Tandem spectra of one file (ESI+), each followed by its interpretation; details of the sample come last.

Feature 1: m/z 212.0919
70.065 175 "C4H8N+ (loss of C6H6O4)" / 87.044 725 "C4H7O2+ (loss of C6H7NO2)" / 95.049 30 / 105.034 127 "C7H5O+ (loss of C3H9NO3)" / 110.060 127 "C6H8NO+ (loss of C4H6O3)" / 112.087 138 / 123.055 30 / 125.071 39 / 126.055 999 "C6H8NO2+ (loss of C4H6O2)" / 127.059 74 / 142.050 36 / 149.060 245 "C9H9O2+ (loss of CH5NO2)" / 150.064 33 / 151.087 127 / 162.055 32 / 167.070 81 "C9H11O3+ (loss of CH3NO)" / 193.097 290 / 194.081 34 / 194.100 45 / 195.078 44 / 195.114 38 / 212.092 774 "C10H14NO4+ precursor"
Assignment: The ion is C10H14NO4+. Likely class: Pyridines and derivatives. (p = 0.99). RT 26 s.
Possible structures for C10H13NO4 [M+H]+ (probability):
- 4-(3-hydroxy-2-methyl-4-oxo-1-pyridinyl)butanoic acid, Cc1c(O)c(=O)ccn1CCCC(=O)O: 27%
- none of these: 73%

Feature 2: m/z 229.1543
58.066 16 "C3H8N+ (loss of C8H13NO3)" / 60.081 31 "C3H10N+ (loss of C8H11NO3)" / 69.034 24 "C4H5O+ (loss of C7H16N2O2)" / 70.065 80 "C4H8N+ (loss of C7H13NO3)" / 73.029 19 "C3H5O2+ (loss of C8H16N2O)" / 85.029 86 "C4H5O2+ (loss of C7H16N2O)" / 97.028 48 "C5H5O2+ (loss of C6H16N2O)" / 100.076 31 "C5H10NO+ (loss of C6H11NO2)" / 113.964 17 / 116.071 20 "C5H10NO2+ (loss of C6H11NO)" / 124.076 20 "C7H10NO+ (loss of C4H11NO2)" / 127.039 20 "C6H7O3+ (loss of C5H14N2)" / 129.054 17 "C6H9O3+ (loss of C5H12N2)" / 142.086 153 "C7H12NO2+ (loss of C4H9NO)" / 157.050 47 / 166.048 25 / 170.081 15 "C8H12NO3+ (loss of C3H9N)" / 175.060 30 / 196.060 27 / 211.108 26 / 212.091 21 / 229.155 999 "C11H21N2O3+ precursor"
Assignment: The ion is C11H21N2O3+. (p = 0.93). RT 20 s.

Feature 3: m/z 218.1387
70.065 533 "C4H8N+ (loss of C6H12O4)" / 72.081 87 "C4H10N+ (loss of C6H10O4)" / 74.060 212 "C3H8NO+ (loss of C7H12O3)" / 85.029 329 "C4H5O2+ (loss of C6H15NO2)" / 86.060 159 "C4H8NO+ (loss of C6H12O3)" / 86.097 106 "C5H12N+ (loss of C5H8O4)" / 87.044 118 "C4H7O2+ (loss of C6H13NO2)" / 104.107 150 "C5H14NO+ (loss of C5H6O3)" / 112.076 999 "C6H10NO+ (loss of C4H10O3)" / 113.079 88 / 115.086 101 / 118.086 72 "C5H12NO2+ (loss of C5H8O2)" / 132.102 114 "C6H14NO2+ (loss of C4H6O2)" / 157.097 141 / 159.065 148 "C7H11O4+ (loss of C3H9N)" / 161.049 77 / 172.133 699 "C9H18NO2+ (loss of CH2O2)" / 173.048 86 / 175.108 151 / 191.059 86 / 200.128 280 "C10H18NO3+ (loss of H2O)" / 218.139 293 "C10H20NO4+ precursor"
Assignment: The ion is C10H20NO4+. Likely class: Carboxylic acids and derivatives. (p = 0.99). RT 26 s.

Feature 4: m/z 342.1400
57.034 55 "C3H5O+" / 61.029 37 / 69.034 199 "C4H5O+" / 73.029 55 "C3H5O2+" / 81.034 37 / 85.029 999 "C4H5O2+" / 91.039 57 "C3H7O3+" / 95.049 63 "C6H7O+" / 97.028 309 "C5H5O2+" / 99.044 66 "C5H7O2+" / 105.034 151 "C7H5O+" / 109.028 62 "C6H5O2+" / 113.060 173 "C6H9O2+" / 115.039 66 "C5H7O3+" / 127.039 659 "C6H7O3+" / 144.066 35 / 145.050 603 "C6H9O4+ (loss of C6H15NO6)" / 159.065 303 "C7H11O4+ (loss of C5H13NO6)" / 162.076 73 "C6H12NO4+ (loss of C6H12O6)" / 163.060 101 "C6H11O5+ (loss of C6H13NO5)" / 163.076 229 "C10H11O2+ (loss of C2H13NO8)" / 177.076 59 "C7H13O5+ (loss of C5H11NO5)"
Assignment: Ion C12H24NO10+, likely [M+NH4]+ of C12H20O10; structure open. (p = 0.93). RT 19 s.
Possible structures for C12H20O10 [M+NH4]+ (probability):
- bis-fructose 2',1:2,1'-dianhydride, OCC1OC2(COC3(CO2)OC(CO)C(O)C3O)C(O)C1O: 11%
- OCC1OC(O)C(O)C(O)C1OC1OC2COC(C2O)C1O: 10%
- OCC1OC2OCC3(OCC(O)C(O)C3O)OC2C(O)C1O: 10%
- OCC1OC2OC3C(OC(CO)C(O)C3O)OC2C(O)C1O: 10%
- OCC1OC2OCC3(OC(CO)C(O)C3O)OC2C(O)C1O: 9%
- none of these: 50%

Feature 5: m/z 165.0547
56.965 40 / 87.044 27 / 91.054 55 "C7H7+ (loss of C2H2O3)" / 95.049 229 "C6H7O+ (loss of C3H2O2)" / 103.054 28 / 105.033 226 "C7H5O+ (loss of C2H4O2)" / 106.037 40 / 109.065 28 / 110.018 33 / 119.049 359 "C8H7O+ (loss of CH2O2)" / 120.053 31 / 120.081 67 / 121.065 26 / 123.044 999 "C7H7O2+ (loss of C2H2O)" / 124.047 85 / 137.060 32 / 142.967 26 / 143.002 41 / 147.044 208 "C9H7O2+ (loss of H2O)" / 148.038 32 / 148.076 312 / 165.054 69 "C9H9O3+ precursor"
Assignment: The ion is C9H9O3+. (p = 1.00). RT 24 s.

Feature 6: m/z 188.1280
70.065 78 "C4H8N+ (loss of C5H10O3)" / 72.081 326 "C4H10N+ (loss of C5H8O3)" / 84.045 196 "C4H6NO+ (loss of C5H12O2)" / 84.081 149 "C5H10N+ (loss of C4H8O3)" / 86.097 63 "C5H12N+ (loss of C4H6O3)" / 102.055 73 "C4H8NO2+ (loss of C5H10O)" / 102.091 104 "C5H12NO+ (loss of C4H6O2)" / 114.055 133 "C5H8NO2+ (loss of C4H10O)" / 116.071 198 "C5H10NO2+ (loss of C4H8O)" / 118.086 320 "C5H12NO2+ (loss of C4H6O)" / 123.080 60 / 124.112 80 "C8H14N+ (loss of CH2O2 + H2O)" / 130.050 86 "C5H8NO3+ (loss of C4H10)" / 130.086 299 "C6H12NO2+ (loss of C3H6O)" / 142.050 504 / 142.086 69 "C7H12NO2+ (loss of C2H6O)" / 142.123 999 "C8H16NO+ (loss of CH2O2)" / 143.118 99 / 143.126 84 / 170.045 171 / 170.081 201 / 188.128 222 "C9H18NO3+ precursor"
Assignment: Ion C9H18NO3+, likely [M+H]+ of C9H17NO3; structure open. Likely class: Carboxylic acids and derivatives. (p = 0.94). RT 23 s.

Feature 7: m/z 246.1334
70.065 41 "C4H8N+ (loss of C7H12O5)" / 72.081 143 "C4H10N+ (loss of C7H10O5)" / 84.045 149 "C4H6NO+ (loss of C7H14O4)" / 86.097 528 "C5H12N+ (loss of C6H8O5)" / 87.032 114 / 88.039 52 "C3H6NO2+ (loss of C8H14O3)" / 98.097 50 "C6H12N+ (loss of C5H8O5)" / 102.091 100 "C5H12NO+ (loss of C6H8O4)" / 113.035 47 / 118.086 147 "C5H12NO2+ (loss of C6H8O3)" / 131.058 216 / 132.102 47 "C6H14NO2+ (loss of C5H6O3)" / 164.107 45 "C10H14NO+ (loss of CH6O4)" / 174.992 52 / 182.117 173 "C10H16NO2+ (loss of CH2O2 + H2O)" / 183.113 323 / 200.128 999 "C10H18NO3+ (loss of CH2O2)" / 201.132 104 / 218.139 133 "C10H20NO4+ (loss of CO)" / 228.123 304 "C11H18NO4+ (loss of H2O)" / 229.118 167 / 246.133 414 "C11H20NO5+ precursor"
Assignment: The ion is C11H20NO5+. Likely class: Carboxylic acids and derivatives. (p = 0.95). RT 25 s.

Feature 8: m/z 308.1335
69.034 144 "C4H5O+" / 72.081 277 "C4H10N+" / 85.029 176 "C4H5O2+" / 86.097 126 "C5H12N+" / 97.028 132 "C5H5O2+" / 99.044 129 "C5H7O2+" / 103.039 201 "C4H7O3+" / 109.028 87 "C6H5O2+ (loss of C6H17NO6)" / 111.044 133 "C6H7O2+ (loss of C6H15NO6)" / 127.039 195 "C6H7O3+ (loss of C6H15NO5)" / 150.092 149 "C9H12NO+ (loss of C3H10O7)" / 176.066 88 / 196.097 89 "C10H14NO3+ (loss of C2H8O5)" / 226.108 337 "C11H16NO4+ (loss of CH6O4)" / 244.118 999 "C11H18NO5+ (loss of CH2O2 + H2O)" / 245.121 133 / 262.128 486 "C11H20NO6+ (loss of CH2O2)" / 272.113 772 "C12H18NO6+ (loss of 2 H2O)" / 273.118 108 / 290.123 895 "C12H20NO7+ (loss of H2O)" / 291.127 130 / 308.134 187 "C12H22NO8+ precursor"
Assignment: Ion C12H22NO8+, likely [M+H]+ of C12H21NO8; structure open. Likely class: Carboxylic acids and derivatives. (p = 0.94). RT 25 s.

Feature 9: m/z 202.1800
62.060 151 "C2H8NO+ (loss of C9H16O)" / 70.065 25 / 81.070 12 "C6H9+ (loss of C5H15NO2)" / 84.045 38 / 84.081 19 "C5H10N+ (loss of C6H14O2)" / 85.065 27 "C5H9O+ (loss of C6H15NO)" / 90.055 31 / 102.091 433 "C5H12NO+ (loss of C6H12O)" / 103.095 23 / 115.039 9 / 116.071 10 / 123.117 20 "C9H15+ (loss of C2H9NO2)" / 127.087 14 / 128.071 17 / 130.050 24 / 143.034 22 / 143.070 64 / 146.118 16 "C7H16NO2+ (loss of C4H8)" / 156.102 58 / 174.991 19 / 193.002 15 / 202.180 999 "C11H24NO2+ precursor"
Assignment: [M+H]+ of C11H23NO2. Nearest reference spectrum 4-Hydroxy-1-(2-hydroxyethyl)-2,2,6,6-tetramethylpiperidine, CC1(C)CC(O)CC(C)(C)N1CCO; the fit is partial, so an isomer is as likely. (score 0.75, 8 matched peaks). RT 22 s.

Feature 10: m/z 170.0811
55.055 31 "C4H7+ (loss of C4H5NO3)" / 70.065 47 "C4H8N+ (loss of C4H4O3)" / 72.045 41 "C3H6NO+ (loss of C5H6O2)" / 81.070 33 "C6H9+ (loss of C2H3NO3)" / 84.045 69 "C4H6NO+ (loss of C4H6O2)" / 89.071 67 / 95.049 32 "C6H7O+ (loss of C2H5NO2)" / 109.028 67 "C6H5O2+ (loss of C2H7NO)" / 109.065 44 "C7H9O+ (loss of CH3NO2)" / 111.044 56 "C6H7O2+ (loss of C2H5NO)" / 114.055 61 "C5H8NO2+ (loss of C3H4O)" / 123.080 31 / 124.039 29 "C6H6NO2+ (loss of C2H6O)" / 125.060 43 "C7H9O2+ (loss of CH3NO)" / 126.055 251 "C6H8NO2+ (loss of C2H4O)" / 130.050 66 "C5H8NO3+ (loss of C3H4)" / 138.091 38 / 141.055 88 "C7H9O3+ (loss of CH3N)" / 142.050 154 "C6H8NO3+ (loss of C2H4)" / 151.087 36 / 152.071 79 "C8H10NO2+ (loss of H2O)" / 170.081 999 "C8H12NO3+ precursor"
Assignment: The ion is C8H12NO3+. (p = 0.99). RT 23 s.

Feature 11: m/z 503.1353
85.029 81 "C4H5O2+" / 97.028 47 "C5H5O2+" / 103.039 49 "C4H7O3+" / 115.039 24 / 127.039 91 "C6H7O3+" / 140.069 20 / 145.049 25 / 177.016 341 "C7H6NaO4+" / 178.024 123 "C7H7NaO4+•" / 179.032 26 / 185.042 44 "C6H10NaO5+" / 198.173 19 / 340.077 101 "C13H17NaO9+•" / 341.084 879 "C13H18NaO9+ (loss of C6H10O5)" / 342.087 123 / 395.235 28 / 416.147 23 / 437.708 23 / 476.696 26 / 503.136 999 "C19H28NaO14+ precursor"
Assignment: Ion C19H28NaO14+, likely [M+Na]+ of C19H28O14; structure open. Likely class: Organooxygen compounds. (p = 0.97). RT 27 s.
Possible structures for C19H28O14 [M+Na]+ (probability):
- COc1cc(O)cc(OC2OC(CO)C(O)C(O)C2O)c1OC1OC(CO)C(O)C(O)C1O (in silico): 11%
- COc1c(OC2OC(CO)C(O)C(O)C2O)ccc(OC2OC(CO)C(O)C(O)C2O)c1O (in silico): 4%
- COc1cc(OC2OC(CO)C(O)C(O)C2O)cc(O)c1OC1OC(CO)C(O)C(O)C1O (in silico): 4%
- none of these: 81%

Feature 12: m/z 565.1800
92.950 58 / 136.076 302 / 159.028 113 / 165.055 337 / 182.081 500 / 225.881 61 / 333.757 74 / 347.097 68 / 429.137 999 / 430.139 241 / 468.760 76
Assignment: Not annotated. RT 24 s.

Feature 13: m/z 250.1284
72.081 229 "C4H10N+ (loss of C6H10O6)" / 84.081 81 "C5H10N+ (loss of C5H10O6)" / 85.028 32 / 86.097 22 / 87.032 36 / 114.091 50 "C6H12NO+ (loss of C4H8O5)" / 115.039 23 / 118.086 86 "C5H12NO2+ (loss of C5H8O4)" / 130.086 38 / 131.058 106 / 150.091 42 "C9H12NO+ (loss of CH8O5)" / 168.102 166 "C9H14NO2+ (loss of CH6O4)" / 186.112 999 "C9H16NO3+ (loss of CH2O2 + H2O)" / 187.116 106 / 196.097 32 / 204.123 305 "C9H18NO4+ (loss of CH2O2)" / 205.127 37 / 214.107 332 "C10H16NO4+ (loss of 2 H2O)" / 215.111 41 / 232.118 950 "C10H18NO5+ (loss of H2O)" / 233.121 118 / 250.129 59 "C10H20NO6+ precursor"
Assignment: Ion C10H20NO6+, likely [M+H]+ of C10H19NO6; structure open. Likely class: Carboxylic acids and derivatives. (p = 0.99). RT 21 s.
Possible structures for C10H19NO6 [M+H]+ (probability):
- CC(C)C(NCC1(O)OCC(O)C1O)C(=O)O (in silico): 14%
- CC(C)C(NCC(=O)C(O)C(O)CO)C(=O)O: 13%
- O=C(O)CCCCNCC1(O)OCC(O)C1O: 4%
- none of these: 69%

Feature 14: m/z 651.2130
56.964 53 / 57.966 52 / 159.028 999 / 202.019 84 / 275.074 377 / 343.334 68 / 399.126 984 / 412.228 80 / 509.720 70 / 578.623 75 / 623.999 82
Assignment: No confident match or formula. RT 27 s.

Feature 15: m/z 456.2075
69.034 65 "C4H5O+" / 85.029 176 "C4H5O2+" / 86.097 240 "C5H12N+" / 88.039 102 "C3H6NO2+" / 97.028 79 "C5H5O2+" / 127.039 99 "C6H7O3+" / 132.102 303 "C6H14NO2+" / 144.102 90 "C7H14NO2+" / 145.050 41 "C6H9O4+" / 164.107 32 / 210.113 128 "C11H16NO3+" / 212.128 66 "C11H18NO3+" / 230.139 317 "C11H20NO4+" / 231.142 38 / 248.149 72 "C11H22NO5+" / 258.133 375 "C12H20NO5+ (loss of C6H14O7)" / 259.137 56 / 276.144 999 "C12H22NO6+ (loss of C6H12O6)" / 277.147 147 / 392.192 34 / 438.197 205 "C18H32NO11+ (loss of H2O)" / 439.201 39
Assignment: Ion C18H34NO12+, likely [M+H]+ of C18H33NO12; structure open. (p = 0.98). RT 24 s.
Possible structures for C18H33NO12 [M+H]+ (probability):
- CC(C)CC(NCC1(O)OCC(O)C(OC2OC(CO)C(O)C(O)C2O)C1O)C(=O)O: 23%
- CC(C)CC(NCC1(O)OC(CO)C(OC2OC(CO)C(O)C(O)C2O)C1O)C(=O)O: 13%
- none of these: 64%

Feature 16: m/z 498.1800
85.029 166 "C4H5O2+" / 97.029 40 "C5H5O2+" / 99.045 12 / 109.028 32 / 125.023 215 "C6H5O3+" / 127.039 56 "C6H7O3+" / 139.039 15 / 145.050 86 "C6H9O4+" / 157.050 999 "C7H9O4+" / 158.053 74 / 181.049 17 / 193.050 18 / 223.060 42 "C11H11O5+" / 253.069 10 / 255.084 52 / 283.080 30 / 293.031 14 / 325.088 19 / 393.191 10 / 447.345 12
Assignment: Ion C19H32NO14+, likely [M+NH4]+ of C19H28O14; structure open. (p = 1.00). RT 29 s.
Possible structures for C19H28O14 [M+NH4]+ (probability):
- COc1cc(OC2OC(COC3OC(CO)C(O)C(O)C3O)C(O)C(O)C2O)cc(O)c1O (in silico): 9%
- COc1c(O)cc(OC2OC(COC3OC(CO)C(O)C(O)C3O)C(O)C(O)C2O)cc1O (in silico): 4%
- none of these: 87%

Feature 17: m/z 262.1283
69.034 142 "C4H5O+ (loss of C7H15NO5)" / 72.081 591 "C4H10N+ (loss of C7H10O6)" / 84.081 258 "C5H10N+ (loss of C6H10O6)" / 85.029 394 "C4H5O2+ (loss of C7H15NO4)" / 97.028 316 "C5H5O2+ (loss of C6H15NO4)" / 98.984 524 / 102.091 119 "C5H12NO+ (loss of C6H8O5)" / 118.086 801 "C5H12NO2+ (loss of C6H8O4)" / 127.039 266 "C6H7O3+ (loss of C5H13NO3)" / 130.086 311 "C6H12NO2+ (loss of C5H8O4)" / 143.019 204 / 146.092 119 / 161.030 126 / 173.029 112 / 196.097 132 "C10H14NO3+ (loss of CH6O3)" / 198.112 368 "C10H16NO3+ (loss of CH2O2 + H2O)" / 216.123 999 "C10H18NO4+ (loss of CH2O2)" / 217.127 112 / 234.133 135 "C10H20NO5+ (loss of CO)" / 244.118 904 "C11H18NO5+ (loss of H2O)" / 245.121 125 / 262.128 959 "C11H20NO6+ precursor"
Assignment: The ion is C11H20NO6+. Likely class: Carboxylic acids and derivatives. (p = 1.00). RT 19 s.

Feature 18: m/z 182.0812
87.044 36 / 91.054 57 "C7H7+ (loss of C2H5NO3)" / 95.049 31 "C6H7O+ (loss of C3H5NO2)" / 96.044 42 / 113.964 27 / 119.049 207 "C8H7O+ (loss of CH5NO2)" / 120.052 18 / 121.065 11 "C8H9O+ (loss of CH3NO2)" / 123.044 369 "C7H7O2+ (loss of C2H5NO)" / 124.047 29 / 136.076 999 "C8H10NO+ (loss of CH2O2)" / 137.079 92 / 147.044 192 "C9H7O2+ (loss of H2O + NH3)" / 148.047 20 / 159.013 13 / 163.087 18 / 165.055 459 "C9H9O3+ (loss of NH3)" / 166.058 50 / 182.081 92 "C9H12NO3+ precursor"
Assignment: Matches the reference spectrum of Tyrosine. Formula C9H11NO3, ion [M+H]+, structure NC(Cc1ccc(O)cc1)C(=O)O. Belongs to Organic acids and derivatives / Carboxylic acids and derivatives. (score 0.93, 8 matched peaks) Possibly an in-source product of scan 12. RT 22 s.

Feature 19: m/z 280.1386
69.034 37 / 72.081 226 "C4H10N+" / 84.081 73 / 85.029 59 "C4H5O2+ (loss of C7H17NO5)" / 97.028 64 "C5H5O2+ (loss of C6H17NO5)" / 102.091 43 / 118.086 240 "C5H12NO2+ (loss of C6H10O5)" / 127.039 73 "C6H7O3+ (loss of C5H15NO4)" / 130.086 139 / 143.058 33 / 150.091 34 "C9H12NO+ (loss of C2H10O6)" / 191.039 36 / 196.097 90 "C10H14NO3+ (loss of CH8O4)" / 198.112 111 "C10H16NO3+ (loss of CH6O4)" / 216.123 496 "C10H18NO4+ (loss of CH2O2 + H2O)" / 217.127 59 / 234.134 121 "C10H20NO5+ (loss of CH2O2)" / 244.118 438 "C11H18NO5+ (loss of 2 H2O)" / 245.121 63 / 262.128 999 "C11H20NO6+ (loss of H2O)" / 263.132 142 / 280.139 37 "C11H22NO7+ precursor"
Assignment: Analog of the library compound (CC(C)CC(NC(C=O)C(O)C(O)C(O)CO)C(=O)O); mass difference -14.0157, -CH2. Formula C11H21NO7, [M+H]+. The link is tentative. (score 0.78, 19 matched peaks). RT 21 s.

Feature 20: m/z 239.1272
59.050 403 "C3H7O+ (loss of C10H12O3)" / 69.070 46 "C5H9+ (loss of C8H10O4)" / 71.050 38 / 71.086 40 "C5H11+ (loss of C8H8O4)" / 73.029 54 "C3H5O2+ (loss of C10H14O2)" / 81.070 58 "C6H9+ (loss of C7H10O4)" / 84.960 38 / 89.060 999 "C4H9O2+ (loss of C9H10O2)" / 95.049 61 "C6H7O+ (loss of C7H12O3)" / 95.085 73 "C7H11+ (loss of C6H8O4)" / 97.064 36 / 105.034 850 "C7H5O+ (loss of C6H14O3)" / 106.037 58 / 107.085 49 "C8H11+ (loss of C5H8O4)" / 133.086 425 "C6H13O3+ (loss of C7H6O)" / 149.060 138 "C9H9O2+ (loss of C4H10O2)" / 163.075 864 "C10H11O2+ (loss of C3H8O2)" / 164.079 121 / 195.123 289 / 214.921 35 / 221.117 45 "C13H17O3+ (loss of H2O)" / 239.127 75 "C13H19O4+ precursor"
Assignment: Ion C13H19O4+, likely [M+H]+ of C13H18O4; structure open. (p = 0.91). RT 8 s.
Possible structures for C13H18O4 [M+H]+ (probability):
- 2-[2-(2-methoxyethoxy)ethoxy]-1-phenylethanone, COCCOCCOCC(=O)c1ccccc1: 14%
- 1-(2-hydroxypropoxy)propan-2-yl benzoate, CC(O)COCC(C)OC(=O)c1ccccc1: 9%
- none of these: 77%

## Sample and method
Organism: Homo sapiens
MS platform: Q Exactive
Run details: extract: ethanol-water (9:1); time: day 7; material: arm skin swab; method: C18 reverse phase, positive ESI, Q Exactive
Accession: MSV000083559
